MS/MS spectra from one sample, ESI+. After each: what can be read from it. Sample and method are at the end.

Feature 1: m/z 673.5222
184.0720  36% C5H15NO4P+
335.1180  1%
336.3892  2%
348.3066  3%
348.3237  2% C23H42NO+
509.2006  3%
560.0765  3%
656.5156  2%
673.5224  100% precursor
ID: SM 32:2;O2, C37H73N2O6P, [M+H]+; sphingomyelin by its class-specific fragments. It comes off at 273 s.

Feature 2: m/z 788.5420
184.0729  6% C5H15NO4P+
335.2543  4%
337.2747  100% C21H37O3+
339.2926  7%
398.3599  7% C24H48NO3+
603.5329  19% C39H71O4+
626.5724  2%
728.4482  4%
728.4821  8% C39H71NO9P+ (C3H8O lost)
735.4967  3%
753.4988  5%
771.5187  28% C42H76O10P+ (NH3 lost)
771.5940  2%
788.5436  45% precursor
ID: Ion C42H79NO10P+, likely [M+NH4]+ of C42H75O10P; structure open. Likely class: Glycerophospholipids. It comes off at 288 s.

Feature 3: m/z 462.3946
135.0732  3%
177.0918  2%
254.2835  40% C17H36N+
257.1713  2%
296.2943  13% C19H38NO+
324.9851  2%
341.0203  4%
390.2196  2%
444.3814  72% C29H50NO2+ (H2O lost)
445.1320  8%
462.3925  100% precursor
ID: Ion C29H52NO3+, likely [M+H]+ of C29H51NO3; structure open. It comes off at 295 s.

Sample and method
Organism: Mus musculus
Study design: Male C57BL6 mice were fed control or high-fat diet, some given streptozotocin, and some switched back from high-fat to control chow (diet reversal). Plasma, sciatic nerve and dorsal root ganglia were collected at 16 or 24 weeks of age to study effects on neuropathy by lipidomics.
Sample: material: dorsal root ganglia; treatment: high-fat diet plus streptozotocin; strain: C57BL/6; time: 16 weeks of age
Project: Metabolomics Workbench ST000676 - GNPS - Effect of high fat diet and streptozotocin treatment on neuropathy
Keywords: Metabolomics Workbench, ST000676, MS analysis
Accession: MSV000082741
